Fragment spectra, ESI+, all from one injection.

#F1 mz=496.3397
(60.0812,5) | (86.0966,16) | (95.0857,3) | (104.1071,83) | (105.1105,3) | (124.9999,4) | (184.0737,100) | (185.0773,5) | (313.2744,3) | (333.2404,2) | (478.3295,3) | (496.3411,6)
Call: Level 3: LPC 16:0 | C24H50NO7P | [M+H]+. tR 5.3 min.
Annotated peaks: 60.0812 C3H10N+; 86.0966 C5H12N+; 104.1071 C5H14NO+; 124.9999 C2H6O4P+; 184.0737 C5H15NO4P+; 496.3411 C24H51NO7P+ (precursor)

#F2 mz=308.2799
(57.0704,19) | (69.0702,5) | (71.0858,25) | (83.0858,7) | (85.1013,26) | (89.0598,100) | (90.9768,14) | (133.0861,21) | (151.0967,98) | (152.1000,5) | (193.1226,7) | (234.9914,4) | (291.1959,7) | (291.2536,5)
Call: Ion C16H38NO4+, likely [M+NH4]+ of C16H34O4; structure open. Confidence 0.97. tR 5.4 min.
Possible structures for C16H34O4 [M+NH4]+ (probability): 2-[2-(2-decoxyethoxy)ethoxy]ethanol, CCCCCCCCCCOCCOCCOCCO (49%); 2-[2-[2-(8-methylnonoxy)ethoxy]ethoxy]ethanol, CC(C)CCCCCCCOCCOCCOCCO (14%); 2-[2-[2-(3-methylnonoxy)ethoxy]ethoxy]ethanol, CCCCCCC(C)CCOCCOCCOCCO (6%); 2-[2-[2-(7-methylnonoxy)ethoxy]ethoxy]ethanol, CCC(C)CCCCCCOCCOCCOCCO (4%); not listed (27%)
Annotated peaks: 57.0704 C4H9+; 69.0702 C5H9+; 71.0858 C5H11+; 83.0858 C6H11+; 85.1013 C6H13+; 151.0967 C6H15O4+ loss of C10H23N; 291.2536 C16H35O4+ loss of NH3

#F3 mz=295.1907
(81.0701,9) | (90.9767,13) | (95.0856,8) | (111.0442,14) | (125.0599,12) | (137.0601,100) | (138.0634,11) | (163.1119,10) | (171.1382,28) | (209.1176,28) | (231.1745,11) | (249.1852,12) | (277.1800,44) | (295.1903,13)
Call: The ion is C17H27O4+. Confidence 0.99. tR 4.4 min.
Annotated peaks: 81.0701 C6H9+; 95.0856 C7H11+; 111.0442 C6H7O2+ loss of C11H20O2; 125.0599 C7H9O2+ loss of C10H18O2; 137.0601 C8H9O2+ loss of C9H18O2; 163.1119 C11H15O+ loss of C6H12O3; 171.1382 C10H19O2+ loss of C7H8O2; 209.1176 C12H17O3+ loss of C5H10O; 231.1745 C16H23O+ loss of CH2O2 + H2O; 249.1852 C16H25O2+ loss of CH2O2; 277.1800 C17H25O3+ loss of H2O; 295.1903 C17H27O4+ (precursor)

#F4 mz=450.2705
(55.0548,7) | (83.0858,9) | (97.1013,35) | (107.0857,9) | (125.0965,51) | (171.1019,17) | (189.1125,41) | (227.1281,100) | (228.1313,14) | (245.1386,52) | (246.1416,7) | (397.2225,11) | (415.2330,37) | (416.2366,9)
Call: Best ion formula, uncertain: C21H40NO9+. tR 4.1 min.
Annotated peaks: 55.0548 C4H7+; 83.0858 C6H11+; 97.1013 C7H13+; 107.0857 C8H11+; 125.0965 C8H13O+; 171.1019 C9H15O3+; 189.1125 C9H17O4+; 227.1281 C12H19O4+; 245.1386 C12H21O5+; 397.2225 C21H33O7+ loss of 2 H2O + NH3; 415.2330 C21H35O8+ loss of H2O + NH3

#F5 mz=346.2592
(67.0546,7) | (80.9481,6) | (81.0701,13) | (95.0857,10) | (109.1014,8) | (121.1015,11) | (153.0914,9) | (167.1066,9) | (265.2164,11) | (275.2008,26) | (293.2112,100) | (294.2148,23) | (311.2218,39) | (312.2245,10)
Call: Ion C18H36NO5+, likely [M+NH4]+ of C18H32O5; structure open. Likely class: Fatty Acyls. Confidence 0.98. tR 4.5 min.
Annotated peaks: 67.0546 C5H7+; 81.0701 C6H9+; 95.0857 C7H11+; 109.1014 C8H13+; 121.1015 C9H13+; 153.0914 C9H13O2+ loss of C9H23NO3; 167.1066 C10H15O2+ loss of C8H21NO3; 265.2164 C17H29O2+ loss of CH7NO3; 275.2008 C18H27O2+ loss of H9NO3; 293.2112 C18H29O3+ loss of 2 H2O + NH3; 311.2218 C18H31O4+ loss of H2O + NH3

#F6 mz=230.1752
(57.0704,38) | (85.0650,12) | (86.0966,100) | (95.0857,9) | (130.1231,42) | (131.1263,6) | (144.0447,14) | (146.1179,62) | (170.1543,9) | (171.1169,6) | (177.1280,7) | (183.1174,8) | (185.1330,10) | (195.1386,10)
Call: The ion is C12H24NO3+. Likely class: Carboxylic acids and derivatives. Confidence 1.00. tR 4.0 min.
Annotated peaks: 57.0704 C4H9+ loss of C8H15NO3; 85.0650 C5H9O+ loss of C7H15NO2; 86.0966 C5H12N+ loss of C7H12O3; 95.0857 C7H11+ loss of C5H13NO3; 130.1231 C7H16NO+ loss of C5H8O2; 146.1179 C7H16NO2+ loss of C5H8O; 170.1543 C10H20NO+ loss of C2H4O2; 177.1280 C12H17O+ loss of 2 H2O + NH3; 195.1386 C12H19O2+ loss of H2O + NH3

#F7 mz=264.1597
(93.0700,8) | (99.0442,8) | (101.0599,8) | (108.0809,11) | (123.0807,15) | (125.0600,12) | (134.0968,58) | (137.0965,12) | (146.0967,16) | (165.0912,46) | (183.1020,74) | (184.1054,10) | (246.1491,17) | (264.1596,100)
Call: The ion is C15H22NO3+. Confidence 0.99. tR 4.2 min.
Annotated peaks: 93.0700 C7H9+ loss of C8H13NO3; 99.0442 C5H7O2+ loss of C10H15NO; 101.0599 C5H9O2+ loss of C10H13NO; 108.0809 C7H10N+ loss of C8H12O3; 123.0807 C8H11O+ loss of C7H11NO2; 125.0600 C7H9O2+ loss of C8H13NO; 134.0968 C9H12N+ loss of C6H10O3; 137.0965 C9H13O+ loss of C6H9NO2; 146.0967 C10H12N+ loss of C5H10O3; 165.0912 C10H13O2+ loss of C5H9NO; 183.1020 C10H15O3+ loss of C5H7N; 246.1491 C15H20NO2+ loss of H2O; 264.1596 C15H22NO3+ (precursor)

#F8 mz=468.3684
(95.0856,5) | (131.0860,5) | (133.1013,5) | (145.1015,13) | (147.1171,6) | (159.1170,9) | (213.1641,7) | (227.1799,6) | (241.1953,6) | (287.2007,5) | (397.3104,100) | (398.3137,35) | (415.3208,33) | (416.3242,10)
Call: [M+NH4]+, C27H46O5, CC(CCCC(C)C1CCC2C3C(O)CC4CC(O)CCC4(C)C3CC(O)C12C)C(=O)O, trihydroxycholestanoic acid [level 2] Stereochemistry is not determined. (Lipids and lipid-like molecules > Steroids and steroid derivatives). tR 5.0 min.
Annotated peaks: 95.0856 C7H11+; 131.0860 C10H11+; 133.1013 C10H13+; 145.1015 C11H13+; 147.1171 C11H15+; 159.1170 C12H15+; 213.1641 C16H21+; 227.1799 C17H23+; 241.1953 C18H25+; 397.3104 C27H41O2+ loss of H9NO3; 415.3208 C27H43O3+ loss of 2 H2O + NH3

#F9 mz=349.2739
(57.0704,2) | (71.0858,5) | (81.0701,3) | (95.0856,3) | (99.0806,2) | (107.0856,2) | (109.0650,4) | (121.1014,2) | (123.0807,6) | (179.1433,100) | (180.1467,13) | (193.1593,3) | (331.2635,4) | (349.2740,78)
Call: The ion is C22H37O3+. Confidence 1.00. tR 6.0 min.
Annotated peaks: 71.0858 C5H11+; 123.0807 C8H11O+; 179.1433 C12H19O+ loss of C10H18O2; 349.2740 C22H37O3+ (precursor)

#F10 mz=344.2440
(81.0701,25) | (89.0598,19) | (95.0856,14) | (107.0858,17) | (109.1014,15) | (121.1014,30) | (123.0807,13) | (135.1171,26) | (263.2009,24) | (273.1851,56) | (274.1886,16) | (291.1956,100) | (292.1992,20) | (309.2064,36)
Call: Ion C18H34NO5+, likely [M+NH4]+ of C18H30O5; structure open. Confidence 0.95. tR 4.4 min.
Annotated peaks: 81.0701 C6H9+; 95.0856 C7H11+; 107.0858 C8H11+; 109.1014 C8H13+; 121.1014 C9H13+; 123.0807 C8H11O+; 135.1171 C10H15+; 263.2009 C17H27O2+ loss of CH7NO3; 273.1851 C18H25O2+ loss of H9NO3; 291.1956 C18H27O3+ loss of 2 H2O + NH3; 309.2064 C18H29O4+ loss of H2O + NH3

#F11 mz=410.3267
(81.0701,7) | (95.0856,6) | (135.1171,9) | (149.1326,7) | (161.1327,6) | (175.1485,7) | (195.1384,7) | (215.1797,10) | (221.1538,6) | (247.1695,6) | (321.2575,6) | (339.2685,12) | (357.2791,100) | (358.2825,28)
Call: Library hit: Deoxycholic acid; C24H40O4; [M+NH4]+; CC(CCC(=O)O)C1CCC2C3CCC4CC(O)CCC4(C)C3CC(O)C12C. Could also be ChenoDeoxyCholic acid (CC(CCC(=O)O)C1CCC2C3C(O)CC4CC(O)CCC4(C)C3CCC12C). Class: Lipids and lipid-like molecules > Steroids and steroid derivatives. tR 5.0 min.
Annotated peaks: 81.0701 C6H9+; 95.0856 C7H11+; 135.1171 C10H15+; 149.1326 C11H17+; 161.1327 C12H17+; 175.1485 C13H19+; 195.1384 C12H19O2+; 215.1797 C16H23+ loss of C8H21NO4; 221.1538 C14H21O2+ loss of C10H23NO2; 321.2575 C24H33+ loss of H11NO4; 339.2685 C24H35O+ loss of H9NO3; 357.2791 C24H37O2+ loss of 2 H2O + NH3

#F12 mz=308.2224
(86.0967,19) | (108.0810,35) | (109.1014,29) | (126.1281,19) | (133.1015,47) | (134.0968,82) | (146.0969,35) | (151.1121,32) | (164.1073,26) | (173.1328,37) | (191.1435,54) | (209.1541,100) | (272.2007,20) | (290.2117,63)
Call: The ion is C18H30NO3+. Confidence 0.98. tR 4.0 min.
Annotated peaks: 86.0967 C5H12N+; 108.0810 C7H10N+; 109.1014 C8H13+ loss of C10H17NO3; 126.1281 C8H16N+ loss of C10H14O3; 133.1015 C10H13+ loss of C8H17NO3; 134.0968 C9H12N+ loss of C9H18O3; 146.0969 C10H12N+ loss of C8H18O3; 151.1121 C10H15O+ loss of C8H15NO2; 164.1073 C10H14NO+ loss of C8H16O2; 173.1328 C13H17+ loss of C5H13NO3; 191.1435 C13H19O+ loss of C5H11NO2; 209.1541 C13H21O2+ loss of C5H9NO; 272.2007 C18H26NO+ loss of 2 H2O; 290.2117 C18H28NO2+ loss of H2O

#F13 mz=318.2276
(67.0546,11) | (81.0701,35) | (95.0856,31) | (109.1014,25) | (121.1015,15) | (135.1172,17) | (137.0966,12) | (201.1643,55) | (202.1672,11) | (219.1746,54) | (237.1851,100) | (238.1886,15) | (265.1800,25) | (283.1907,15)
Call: Ion C16H32NO5+, likely [M+NH4]+ of C16H28O5; structure open. Confidence 0.99. tR 4.1 min.
Annotated peaks: 67.0546 C5H7+; 81.0701 C6H9+; 95.0856 C7H11+; 109.1014 C8H13+; 121.1015 C9H13+ loss of C7H19NO5; 135.1172 C10H15+ loss of C6H17NO5; 137.0966 C9H13O+ loss of C7H19NO4; 201.1643 C15H21+ loss of CH11NO5; 219.1746 C15H23O+ loss of CH9NO4; 237.1851 C15H25O2+ loss of CH7NO3; 265.1800 C16H25O3+ loss of 2 H2O + NH3; 283.1907 C16H27O4+ loss of H2O + NH3

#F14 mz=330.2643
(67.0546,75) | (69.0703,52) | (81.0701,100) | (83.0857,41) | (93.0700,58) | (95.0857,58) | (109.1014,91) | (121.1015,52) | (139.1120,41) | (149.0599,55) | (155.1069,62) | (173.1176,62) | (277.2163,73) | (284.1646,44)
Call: Ion C18H36NO4+, likely [M+NH4]+ of C18H32O4; structure open. Confidence 0.98. tR 4.8 min.
Annotated peaks: 67.0546 C5H7+; 69.0703 C5H9+; 81.0701 C6H9+; 83.0857 C6H11+; 93.0700 C7H9+; 95.0857 C7H11+; 109.1014 C8H13+; 121.1015 C9H13+; 139.1120 C9H15O+ loss of C9H21NO3; 149.0599 C9H9O2+ loss of C9H27NO2; 155.1069 C9H15O2+ loss of C9H21NO2; 173.1176 C9H17O3+ loss of C9H19NO; 277.2163 C18H29O2+ loss of 2 H2O + NH3

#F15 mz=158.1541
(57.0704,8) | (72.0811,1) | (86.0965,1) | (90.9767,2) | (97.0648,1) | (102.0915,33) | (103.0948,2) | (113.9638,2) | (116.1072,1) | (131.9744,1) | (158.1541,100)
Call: Ion C9H20NO+, likely [M+H]+ of C9H19NO; structure open. Confidence 0.96. tR 4.1 min.
Annotated peaks: 57.0704 C4H9+ loss of C5H11NO; 102.0915 C5H12NO+ loss of C4H8; 158.1541 C9H20NO+ (precursor)

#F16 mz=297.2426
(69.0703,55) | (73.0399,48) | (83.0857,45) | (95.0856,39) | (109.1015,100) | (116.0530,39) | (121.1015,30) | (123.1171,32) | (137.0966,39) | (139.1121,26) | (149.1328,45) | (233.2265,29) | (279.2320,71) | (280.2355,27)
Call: The ion is C18H33O3+. Confidence 1.00. tR 5.4 min.
Annotated peaks: 69.0703 C5H9+; 83.0857 C6H11+; 95.0856 C7H11+; 109.1015 C8H13+ loss of C10H20O3; 121.1015 C9H13+ loss of C9H20O3; 123.1171 C9H15+ loss of C9H18O3; 137.0966 C9H13O+ loss of C9H20O2; 139.1121 C9H15O+ loss of C9H18O2; 149.1328 C11H17+ loss of C7H16O3; 233.2265 C17H29+ loss of CH2O2 + H2O; 279.2320 C18H31O2+ loss of H2O

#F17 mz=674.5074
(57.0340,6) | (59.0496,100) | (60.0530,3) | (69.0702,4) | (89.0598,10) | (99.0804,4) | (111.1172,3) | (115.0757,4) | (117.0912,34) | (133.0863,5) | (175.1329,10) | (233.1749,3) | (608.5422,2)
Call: PPG (11), CC(O)COC(C)COC(C)COC(C)COC(C)COC(C)COC(C)COC(C)COC(C)COC(C)COC(C)CO; C33H68O12, [M+NH4]+. No standard was run. Likely class: Organooxygen compounds. Confidence 0.92. tR 4.7 min.
Possible structures for C33H68O12 [M+NH4]+ (probability): PPG (11), CC(O)COC(C)COC(C)COC(C)COC(C)COC(C)COC(C)COC(C)COC(C)COC(C)COC(C)CO (92%); not listed (8%)
Annotated peaks: 57.0340 C3H5O+; 59.0496 C3H7O+; 89.0598 C4H9O2+ (piece *COC(C)CO); 117.0912 C6H13O2+; 133.0863 C6H13O3+; 175.1329 C9H19O3+

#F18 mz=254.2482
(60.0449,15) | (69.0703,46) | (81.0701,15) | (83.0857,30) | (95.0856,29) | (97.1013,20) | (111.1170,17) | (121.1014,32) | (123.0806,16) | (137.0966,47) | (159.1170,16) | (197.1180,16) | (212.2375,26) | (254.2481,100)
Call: The ion is C16H32NO+. Confidence 0.99. tR 4.4 min.
Annotated peaks: 60.0449 C2H6NO+ loss of C14H26; 69.0703 C5H9+ loss of C11H23NO; 81.0701 C6H9+ loss of C10H23NO; 83.0857 C6H11+ loss of C10H21NO; 95.0856 C7H11+ loss of C9H21NO; 97.1013 C7H13+ loss of C9H19NO; 111.1170 C8H15+ loss of C8H17NO; 121.1014 C9H13+ loss of C7H19NO; 123.0806 C8H11O+ loss of C8H21N; 137.0966 C9H13O+ loss of C7H19N; 212.2375 C14H30N+ loss of C2H2O; 254.2481 C16H32NO+ (precursor)

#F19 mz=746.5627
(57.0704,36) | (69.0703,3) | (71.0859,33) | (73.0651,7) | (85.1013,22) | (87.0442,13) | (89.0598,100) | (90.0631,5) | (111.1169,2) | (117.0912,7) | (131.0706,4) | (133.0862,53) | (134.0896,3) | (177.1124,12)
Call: Ion C37H80NO13+, likely [M+NH4]+ of C37H76O13; structure open. Likely class: Organooxygen compounds. Confidence 0.98. tR 6.0 min.
Possible structures for C37H76O13 [M+NH4]+ (probability): CCCCCCCCCCCCCOCCOCCOCCOCCOCCOCCOCCOCCOCCOCCOCCOCCO (30%); CC(C)CCCCCCCCCCOCCOCCOCCOCCOCCOCCOCCOCCOCCOCCOCCOCCO (6%); not listed (64%)
Annotated peaks: 57.0704 C4H9+; 71.0859 C5H11+; 73.0651 C4H9O+; 85.1013 C6H13+; 87.0442 C4H7O2+; 89.0598 C4H9O2+; 117.0912 C6H13O2+; 133.0862 C6H13O3+; 177.1124 C8H17O4+

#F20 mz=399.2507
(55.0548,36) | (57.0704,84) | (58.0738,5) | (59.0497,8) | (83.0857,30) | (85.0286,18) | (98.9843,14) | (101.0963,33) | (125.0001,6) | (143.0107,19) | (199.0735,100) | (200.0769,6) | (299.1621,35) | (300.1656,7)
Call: Tri(butoxyethyl)phosphate, CCCCOCCOP(=O)(OCCOCCCC)OCCOCCCC; C18H39O7P, [M+H]+. No standard was run. Confidence 0.96. tR 5.6 min.
Possible structures for C18H39O7P [M+H]+ (probability): Tri(butoxyethyl)phosphate, CCCCOCCOP(=O)(OCCOCCCC)OCCOCCCC (96%); not listed (4%)
Annotated peaks: 55.0548 C4H7+; 57.0704 C4H9+ (piece *CCCC); 59.0497 C3H7O+; 83.0857 C6H11+; 85.0286 C4H5O2+; 98.9843 H4O4P+; 101.0963 C6H13O+ (piece *CCOCCCC); 125.0001 C2H6O4P+; 143.0107 C2H8O5P+; 199.0735 C6H16O5P+; 299.1621 C12H28O6P+ (piece *OP(=O)(OCCOCCCC)OCCOCCCC)

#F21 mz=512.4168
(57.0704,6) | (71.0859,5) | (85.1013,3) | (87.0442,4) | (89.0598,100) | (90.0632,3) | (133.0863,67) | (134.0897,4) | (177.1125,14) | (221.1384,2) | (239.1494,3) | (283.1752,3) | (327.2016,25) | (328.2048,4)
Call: Ion C26H58NO8+, likely [M+NH4]+ of C26H54O8; structure open. Likely class: Organooxygen compounds. Confidence 0.95. tR 6.0 min.
Possible structures for C26H54O8 [M+NH4]+ (probability): Dodecylheptaglycol, CCCCCCCCCCCCOCCOCCOCCOCCOCCOCCOCCO (30%); CCCCCCCCCCC(C)OCCOCCOCCOCCOCCOCCOCCO (in silico) (5%); not listed (65%)
Annotated peaks: 57.0704 C4H9+; 71.0859 C5H11+; 89.0598 C4H9O2+; 133.0863 C6H13O3+; 177.1125 C8H17O4+; 327.2016 C14H31O8+ loss of C12H27N

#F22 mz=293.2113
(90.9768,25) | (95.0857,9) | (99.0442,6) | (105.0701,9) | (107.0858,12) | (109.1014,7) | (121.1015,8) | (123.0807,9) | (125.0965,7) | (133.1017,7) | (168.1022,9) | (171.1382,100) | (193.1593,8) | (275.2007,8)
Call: The ion is C18H29O3+. Confidence 0.99. tR 4.2 min.
Annotated peaks: 95.0857 C7H11+ loss of C11H18O3; 99.0442 C5H7O2+ loss of C13H22O; 105.0701 C8H9+ loss of C10H20O3; 107.0858 C8H11+ loss of C10H18O3; 109.1014 C8H13+ loss of C10H16O3; 121.1015 C9H13+ loss of C9H16O3; 123.0807 C8H11O+ loss of C10H18O2; 125.0965 C8H13O+ loss of C10H16O2; 133.1017 C10H13+ loss of C8H16O3; 171.1382 C10H19O2+ loss of C8H10O; 193.1593 C13H21O+ loss of C5H8O2; 275.2007 C18H27O2+ loss of H2O

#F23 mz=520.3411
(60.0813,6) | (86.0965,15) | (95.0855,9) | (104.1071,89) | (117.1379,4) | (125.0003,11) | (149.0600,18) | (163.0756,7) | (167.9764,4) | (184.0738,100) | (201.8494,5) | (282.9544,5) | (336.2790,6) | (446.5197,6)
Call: Fragments are those of a lysophosphatidylcholine. Mass fits LPC 18:2, C26H50NO7P, as [M+H]+. The chain is known only by its carbons and double bonds. tR 5.2 min.
Annotated peaks: 60.0813 C3H10N+; 86.0965 C5H12N+; 95.0855 C7H11+; 104.1071 C5H14NO+; 125.0003 C2H6O4P+; 149.0600 C9H9O2+; 163.0756 C10H11O2+; 184.0738 C5H15NO4P+

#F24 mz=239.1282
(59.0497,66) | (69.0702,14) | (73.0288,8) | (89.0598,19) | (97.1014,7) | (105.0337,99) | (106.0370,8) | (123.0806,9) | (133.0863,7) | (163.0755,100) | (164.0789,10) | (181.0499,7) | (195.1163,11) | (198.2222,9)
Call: Ion C13H19O4+, likely [M+H]+ of C13H18O4; structure open. Confidence 0.93. tR 4.1 min.
Possible structures for C13H18O4 [M+H]+ (probability): 2-[2-(2-methoxyethoxy)ethoxy]-1-phenylethanone, COCCOCCOCC(=O)c1ccccc1 (14%); 1-(2-hydroxypropoxy)propan-2-yl benzoate, CC(O)COCC(C)OC(=O)c1ccccc1 (9%); not listed (77%)
Annotated peaks: 59.0497 C3H7O+ loss of C10H12O3; 69.0702 C5H9+ loss of C8H10O4; 73.0288 C3H5O2+ loss of C10H14O2; 89.0598 C4H9O2+ loss of C9H10O2; 97.1014 C7H13+ loss of C6H6O4; 105.0337 C7H5O+ loss of C6H14O3; 123.0806 C8H11O+ loss of C5H8O3; 133.0863 C6H13O3+ loss of C7H6O; 163.0755 C10H11O2+ loss of C3H8O2; 181.0499 C9H9O4+ loss of C4H10

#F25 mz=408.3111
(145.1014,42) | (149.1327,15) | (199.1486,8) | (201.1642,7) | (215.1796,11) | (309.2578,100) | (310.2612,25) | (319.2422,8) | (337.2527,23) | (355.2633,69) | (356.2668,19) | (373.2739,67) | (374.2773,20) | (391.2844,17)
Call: Formula C24H38O4, ion [M+NH4]+. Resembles 12-Ketolithocholic acid (CC(CCC(=O)O)C1CCC2C3CCC4CC(O)CCC4(C)C3CC(=O)C12C) but not peak for peak; possibly an isomer. tR 4.7 min.
Annotated peaks: 145.1014 C11H13+; 149.1327 C11H17+; 199.1486 C15H19+; 201.1642 C15H21+; 215.1796 C16H23+ loss of C8H19NO4; 309.2578 C23H33+ loss of CH9NO4; 337.2527 C24H33O+ loss of H9NO3; 355.2633 C24H35O2+ loss of 2 H2O + NH3; 373.2739 C24H37O3+ loss of H2O + NH3; 391.2844 C24H39O4+ loss of NH3

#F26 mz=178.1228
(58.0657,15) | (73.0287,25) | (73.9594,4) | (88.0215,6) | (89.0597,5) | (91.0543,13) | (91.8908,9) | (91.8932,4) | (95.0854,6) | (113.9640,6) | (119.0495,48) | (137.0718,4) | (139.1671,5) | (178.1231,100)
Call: The ion is C11H16NO+. Confidence 1.00. tR 5.2 min.
Possible structures for C11H16NO [M]+ (probability): trimethyl(phenacyl)azanium, C[N+](C)(C)CC(=O)c1ccccc1 (26%); (2-formylphenyl)methyl-trimethylazanium, C[N+](C)(C)Cc1ccccc1C=O (20%); (3-formylphenyl)methyl-trimethylazanium, C[N+](C)(C)Cc1cccc(C=O)c1 (13%); [(E)-2-(4-hydroxyphenyl)ethenyl]-trimethylazanium, C[N+](C)(C)C=Cc1ccc(O)cc1 (12%); (4-formylphenyl)methyl-trimethylazanium, C[N+](C)(C)Cc1ccc(C=O)cc1 (5%); not listed (24%)
Annotated peaks: 58.0657 C3H8N+ loss of C8H8O; 91.0543 C7H7+ loss of C4H9NO; 95.0854 C7H11+ loss of C4H5NO; 119.0495 C8H7O+ loss of C3H9N; 178.1231 C11H16NO+ (precursor)

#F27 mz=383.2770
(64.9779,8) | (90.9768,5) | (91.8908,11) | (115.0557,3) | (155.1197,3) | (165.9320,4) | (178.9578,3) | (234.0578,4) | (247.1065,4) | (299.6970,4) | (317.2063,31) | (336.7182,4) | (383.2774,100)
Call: Unknown. tR 5.3 min.

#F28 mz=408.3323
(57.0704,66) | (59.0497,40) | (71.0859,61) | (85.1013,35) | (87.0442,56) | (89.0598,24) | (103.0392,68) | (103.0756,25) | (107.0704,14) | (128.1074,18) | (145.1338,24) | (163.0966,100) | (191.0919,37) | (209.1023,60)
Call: Ion C21H46NO6+, likely [M+NH4]+ of C21H42O6; structure open. Confidence 0.97. tR 6.1 min.
Possible structures for C21H42O6 [M+NH4]+ (probability): 2-[2-[2-(2-tridecoxyethoxy)ethoxy]ethoxy]acetic acid, CCCCCCCCCCCCCOCCOCCOCCOCC(=O)O (30%); not listed (70%)
Annotated peaks: 57.0704 C4H9+; 59.0497 C3H7O+; 71.0859 C5H11+; 85.1013 C6H13+; 87.0442 C4H7O2+; 103.0392 C4H7O3+; 103.0756 C5H11O2+; 107.0704 C4H11O3+; 163.0966 C7H15O4+; 191.0919 C8H15O5+; 209.1023 C8H17O6+ loss of C13H29N

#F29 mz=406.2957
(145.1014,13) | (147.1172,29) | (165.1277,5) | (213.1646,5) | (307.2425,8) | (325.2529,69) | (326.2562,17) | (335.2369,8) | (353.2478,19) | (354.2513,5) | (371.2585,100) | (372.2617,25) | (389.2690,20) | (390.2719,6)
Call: The ion is C24H40NO4+. Confidence 1.00. tR 4.8 min.
Annotated peaks: 145.1014 C11H13+; 147.1172 C11H15+; 165.1277 C11H17O+; 213.1646 C16H21+ loss of C8H19NO4; 307.2425 C23H31+ loss of CH9NO4; 325.2529 C23H33O+ loss of CH7NO3; 335.2369 C24H31O+ loss of H9NO3; 353.2478 C24H33O2+ loss of 2 H2O + NH3; 371.2585 C24H35O3+ loss of H2O + NH3; 389.2690 C24H37O4+ loss of NH3

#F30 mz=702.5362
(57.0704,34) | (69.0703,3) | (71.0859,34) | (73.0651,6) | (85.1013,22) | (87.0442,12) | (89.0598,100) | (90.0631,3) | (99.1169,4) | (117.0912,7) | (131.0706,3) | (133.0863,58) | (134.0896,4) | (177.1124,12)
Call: Ion C35H76NO12+, likely [M+NH4]+ of C35H72O12; structure open. Likely class: Organooxygen compounds. Confidence 0.96. tR 6.1 min.
Possible structures for C35H72O12 [M+NH4]+ (probability): CCCCCCCCCCCCCOCCOCCOCCOCCOCCOCCOCCOCCOCCOCCOCCO (30%); CC(C)CCCCCCCCCCOCCOCCOCCOCCOCCOCCOCCOCCOCCOCCOCCO (8%); not listed (62%)
Annotated peaks: 57.0704 C4H9+; 71.0859 C5H11+; 73.0651 C4H9O+; 85.1013 C6H13+; 87.0442 C4H7O2+; 89.0598 C4H9O2+; 117.0912 C6H13O2+; 133.0863 C6H13O3+; 177.1124 C8H17O4+

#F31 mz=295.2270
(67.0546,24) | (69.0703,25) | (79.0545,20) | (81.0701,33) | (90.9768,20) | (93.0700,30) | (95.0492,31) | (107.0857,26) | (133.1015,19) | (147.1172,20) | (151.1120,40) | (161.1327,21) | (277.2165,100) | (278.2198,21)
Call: The ion is C18H31O3+. May be an in-source fragment. Confidence 1.00. tR 5.7 min.
Annotated peaks: 67.0546 C5H7+; 69.0703 C5H9+; 79.0545 C6H7+; 81.0701 C6H9+; 93.0700 C7H9+; 95.0492 C6H7O+; 107.0857 C8H11+ loss of C10H20O3; 133.1015 C10H13+ loss of C8H18O3; 147.1172 C11H15+ loss of C7H16O3; 151.1120 C10H15O+ loss of C8H16O2; 161.1327 C12H17+ loss of C6H14O3; 277.2165 C18H29O2+ loss of H2O

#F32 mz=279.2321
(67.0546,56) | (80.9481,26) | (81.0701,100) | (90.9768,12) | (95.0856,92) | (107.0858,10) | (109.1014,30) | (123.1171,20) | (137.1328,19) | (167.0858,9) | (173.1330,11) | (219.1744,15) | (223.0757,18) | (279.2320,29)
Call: The ion is C18H31O2+. Likely class: Fatty Acyls. Confidence 1.00. tR 5.4 min.
Annotated peaks: 67.0546 C5H7+; 81.0701 C6H9+ loss of C12H22O2; 95.0856 C7H11+ loss of C11H20O2; 107.0858 C8H11+ loss of C10H20O2; 109.1014 C8H13+ loss of C10H18O2; 123.1171 C9H15+ loss of C9H16O2; 137.1328 C10H17+ loss of C8H14O2; 219.1744 C15H23O+ loss of C3H8O; 279.2320 C18H31O2+ (precursor)

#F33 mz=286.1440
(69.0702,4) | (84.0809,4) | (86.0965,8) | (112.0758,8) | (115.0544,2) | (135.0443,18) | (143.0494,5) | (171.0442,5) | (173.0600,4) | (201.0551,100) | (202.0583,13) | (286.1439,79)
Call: Piperine, C17H19NO3, [M+H]+, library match (level 2). SMILES O=C(C=CC=Cc1ccc2c(c1)OCO2)N1CCCCC1. Class: Alkaloids and derivatives. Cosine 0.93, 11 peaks. tR 4.6 min.
Annotated peaks: 69.0702 C5H9+; 84.0809 C5H10N+ tetrahydropyridinium (piperidine type); 86.0965 C5H12N+ (piece *N1CCCCC1); 112.0758 C6H10NO+ (piece *C(=O)N1CCCCC1); 115.0544 C9H7+ loss of C8H13NO3; 135.0443 C8H7O2+ loss of C9H13NO; 143.0494 C10H7O+ loss of C7H13NO2; 171.0442 C11H7O2+ loss of C6H13NO; 173.0600 C11H9O2+ (piece *C=CC=Cc1ccc2c(c1)OCO2); 201.0551 C12H9O3+ (piece *C(=O)C=CC=Cc1ccc2c(c1)OCO2); 286.1439 C17H20NO3+ (precursor)

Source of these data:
Source: Homo sapiens
Acquired on: Q Exactive
Study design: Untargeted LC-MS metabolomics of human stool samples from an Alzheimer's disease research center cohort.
Run details: material: stool
Dataset: U19 Stanford ADRC Samples
